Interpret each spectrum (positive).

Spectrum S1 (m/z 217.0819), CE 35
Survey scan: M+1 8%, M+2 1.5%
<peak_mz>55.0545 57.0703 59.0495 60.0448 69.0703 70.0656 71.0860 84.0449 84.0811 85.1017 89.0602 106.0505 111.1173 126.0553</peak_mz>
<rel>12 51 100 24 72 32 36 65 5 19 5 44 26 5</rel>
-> The ion is C8H13N2O5+. RT = 50 s.
Peaks:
- 55.0545 = C4H7+
- 57.0703 = C4H9+
- 59.0495 = C3H7O+
- 60.0448 = C2H6NO+
- 69.0703 = C5H9+
- 70.0656 = C4H8N+
- 71.0860 = C5H11+
- 84.0449 = C4H6NO+
- 84.0811 = C5H10N+
- 85.1017 = C6H13+
- 89.0602 = C4H9O2+
- 106.0505 = C3H8NO3+
- 126.0553 = C6H8NO2+

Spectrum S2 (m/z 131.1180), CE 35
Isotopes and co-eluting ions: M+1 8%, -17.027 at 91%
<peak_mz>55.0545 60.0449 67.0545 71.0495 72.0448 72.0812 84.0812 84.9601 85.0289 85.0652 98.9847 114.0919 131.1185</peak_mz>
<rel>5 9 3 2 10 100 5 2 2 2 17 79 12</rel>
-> N-acetylputrescine, C6H14N2O, [M+H]+, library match (level 2). SMILES CC(=O)NCCCCN. RT = 51 s.
Peaks:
- 55.0545 = C4H7+
- 60.0449 = C2H6NO+
- 72.0448 = C3H6NO+
- 72.0812 = C4H10N+ (*CCCCN)
- 114.0919 = C6H12NO+
- 131.1185 = precursor

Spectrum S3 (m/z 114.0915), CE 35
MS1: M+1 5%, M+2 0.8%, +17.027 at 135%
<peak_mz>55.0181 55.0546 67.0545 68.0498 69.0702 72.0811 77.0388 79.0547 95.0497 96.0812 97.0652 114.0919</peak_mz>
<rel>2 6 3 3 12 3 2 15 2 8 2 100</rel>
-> The ion is C6H12NO+. RT = 50 s.
Peaks:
- 55.0181 = C3H3O+
- 55.0546 = C4H7+
- 67.0545 = C5H7+
- 68.0498 = C4H6N+
- 69.0702 = C5H9+
- 72.0811 = C4H10N+
- 79.0547 = C6H7+
- 96.0812 = C6H10N+
- 97.0652 = C6H9O+
- 114.0919 = precursor

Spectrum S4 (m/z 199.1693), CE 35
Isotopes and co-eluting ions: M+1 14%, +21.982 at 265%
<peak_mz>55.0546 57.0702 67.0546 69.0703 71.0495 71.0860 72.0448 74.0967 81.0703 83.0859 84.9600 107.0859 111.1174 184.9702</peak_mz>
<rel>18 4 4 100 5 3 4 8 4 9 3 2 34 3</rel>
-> The ion is C12H23O2+. RT = 58 s.
Peaks:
- 55.0546 = C4H7+
- 69.0703 = C5H9+
- 71.0495 = C4H7O+
- 83.0859 = C6H11+
- 111.1174 = C8H15+

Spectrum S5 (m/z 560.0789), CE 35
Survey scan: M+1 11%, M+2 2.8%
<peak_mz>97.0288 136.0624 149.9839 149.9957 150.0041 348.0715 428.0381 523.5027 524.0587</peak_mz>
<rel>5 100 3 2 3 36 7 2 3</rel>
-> [M+H]+ of C15H23N5O14P2: Adenosine 5'-diphosphoribose, Nc1ncnc2c1ncn2C1OC(COP(=O)(O)OP(=O)(O)OCC(O)C(O)C(O)C=O)C(O)C1O, or an isomer much like it. RT = 52 s.
Peaks:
- 97.0288 = C5H5O2+
- 136.0624 = C5H6N5+
Structure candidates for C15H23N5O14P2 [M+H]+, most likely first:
- Adenosine 5'-diphosphoribose, Nc1ncnc2c1ncn2C1OC(COP(=O)(O)OP(=O)(O)OCC2OC(O)C(O)C2O)C(O)C1O (0.13)
- not listed (0.87)

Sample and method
Species: Vibrio cholerae
Instrument: Thermo Fusion Orbitrap
Material: bacterial cells
Method: rp pos
Strain: N16961 background
Title: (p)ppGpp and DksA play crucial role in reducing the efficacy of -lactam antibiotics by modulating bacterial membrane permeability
